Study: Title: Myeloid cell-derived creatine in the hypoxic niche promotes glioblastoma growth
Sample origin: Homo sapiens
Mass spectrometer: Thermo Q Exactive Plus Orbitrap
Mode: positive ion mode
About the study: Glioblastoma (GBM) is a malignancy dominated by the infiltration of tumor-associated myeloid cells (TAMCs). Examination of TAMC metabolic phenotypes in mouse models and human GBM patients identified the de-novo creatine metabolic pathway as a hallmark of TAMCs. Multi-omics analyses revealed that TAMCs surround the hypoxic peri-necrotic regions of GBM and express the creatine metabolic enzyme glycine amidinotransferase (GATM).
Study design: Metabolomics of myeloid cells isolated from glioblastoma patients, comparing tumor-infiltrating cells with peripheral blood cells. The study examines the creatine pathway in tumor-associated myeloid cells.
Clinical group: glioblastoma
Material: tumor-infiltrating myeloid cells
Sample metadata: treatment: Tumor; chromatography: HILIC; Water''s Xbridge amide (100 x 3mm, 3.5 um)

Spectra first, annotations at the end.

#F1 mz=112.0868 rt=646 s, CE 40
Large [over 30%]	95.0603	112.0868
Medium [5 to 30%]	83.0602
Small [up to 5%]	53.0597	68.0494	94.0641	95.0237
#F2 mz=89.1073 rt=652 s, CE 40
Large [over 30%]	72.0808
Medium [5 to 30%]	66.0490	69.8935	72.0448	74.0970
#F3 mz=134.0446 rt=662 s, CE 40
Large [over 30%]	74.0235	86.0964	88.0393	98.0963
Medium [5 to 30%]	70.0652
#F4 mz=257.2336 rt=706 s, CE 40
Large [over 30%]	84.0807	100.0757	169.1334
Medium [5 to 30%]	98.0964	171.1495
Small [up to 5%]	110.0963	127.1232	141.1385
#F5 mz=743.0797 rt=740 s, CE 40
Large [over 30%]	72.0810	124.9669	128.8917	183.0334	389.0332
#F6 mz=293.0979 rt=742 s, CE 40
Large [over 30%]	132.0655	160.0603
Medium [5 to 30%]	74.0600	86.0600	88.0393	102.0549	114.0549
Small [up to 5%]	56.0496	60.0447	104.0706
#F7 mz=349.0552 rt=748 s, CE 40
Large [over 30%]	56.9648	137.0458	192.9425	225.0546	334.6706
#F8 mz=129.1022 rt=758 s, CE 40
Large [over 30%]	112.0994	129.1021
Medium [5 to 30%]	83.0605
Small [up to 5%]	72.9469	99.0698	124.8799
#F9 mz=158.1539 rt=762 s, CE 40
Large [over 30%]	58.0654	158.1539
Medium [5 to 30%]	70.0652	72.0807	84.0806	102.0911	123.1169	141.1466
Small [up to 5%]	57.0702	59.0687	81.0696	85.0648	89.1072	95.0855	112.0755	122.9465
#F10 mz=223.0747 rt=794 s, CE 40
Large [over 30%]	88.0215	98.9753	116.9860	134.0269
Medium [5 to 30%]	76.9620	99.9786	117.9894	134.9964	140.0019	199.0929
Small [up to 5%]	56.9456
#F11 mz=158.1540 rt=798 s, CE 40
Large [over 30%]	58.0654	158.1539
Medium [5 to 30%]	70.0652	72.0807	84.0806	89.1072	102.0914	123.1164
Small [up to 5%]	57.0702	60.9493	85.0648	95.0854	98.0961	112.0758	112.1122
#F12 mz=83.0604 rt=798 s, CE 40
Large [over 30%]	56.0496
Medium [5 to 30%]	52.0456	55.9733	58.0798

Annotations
F1 (112.0868): C5H9N3, seen as [M+H]+; assigned to Histamine, NCCc1c[nH]cn1. Estimated probability 0.97.
Structure candidates for C5H9N3 [M+H]+, most likely first: 97% Histamine, NCCc1c[nH]cn1; 3% not listed
F2 (89.1073): Ion C4H13N2+, likely [M+H]+ of C4H12N2; structure open. Likely class: Organonitrogen compounds.
Structure candidates for C4H12N2 [M+H]+, most likely first: 40% Putrescine, NCCCCN; 3% 1,1-Dimethylethylenediamine, CN(C)CCN; 57% not listed
F3 (134.0446): Ion C4H8NO4+, likely [M+H]+ of C4H7NO4; structure open. Estimated probability 0.92.
Structure candidates for C4H7NO4 [M+H]+, most likely first: 48% Aspartic acid, NC(CC(=O)O)C(=O)O; 52% not listed
F4 (257.2336): Ion C13H29N4O+, likely [M+H]+ of C13H28N4O; structure open.
F5 (743.0797): Not annotated.
F6 (293.0979): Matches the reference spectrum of EDTA. Formula C10H16N2O8, ion [M+H]+, structure O=C(O)CN(CCN(CC(=O)O)CC(=O)O)CC(=O)O.
F7 (349.0552): Unknown.
F8 (129.1022): The ion is C6H13N2O+.
Structure candidates for C6H12N2O [M+H]+, most likely first: 37% N-(3,4,5,6-tetrahydro-2H-azepin-7-yl)hydroxylamine, ONC1=NCCCCC1; 63% not listed
F9 (158.1539): Ion C9H20NO+, likely [M+H]+ of C9H19NO; structure open.
Structure candidates for C9H19NO [M+H]+, most likely first: 44% 2,2,6,6-Tetramethyl-4-piperidinol, CC1(C)CC(O)CC(C)(C)N1; 56% not listed
F10 (223.0747): C7H14N2O4S, seen as [M+H]+; assigned to Cystathionine, NC(CCSCC(N)C(=O)O)C(=O)O. Likely class: Carboxylic acids and derivatives. Estimated probability 0.97.
Structure candidates for C7H14N2O4S [M+H]+, most likely first: 97% Cystathionine, NC(CCSCC(N)C(=O)O)C(=O)O; 3% not listed
F11 (158.1540): Ion C9H20NO+, likely [M+H]+ of C9H19NO; structure open.
Structure candidates for C9H19NO [M+H]+, most likely first: 44% 2,2,6,6-Tetramethyl-4-piperidinol, CC1(C)CC(O)CC(C)(C)N1; 56% not listed
F12 (83.0604): Ion C4H7N2+, likely [M+H]+ of C4H6N2; structure open.
Structure candidates for C4H6N2 [M+H]+, most likely first: 37% Fomepizole, Cc1cn[nH]c1; 8% 1-Methylimidazole, Cn1ccnc1; 3% 4-methylimidazole, Cc1cnc[nH]1; 52% not listed
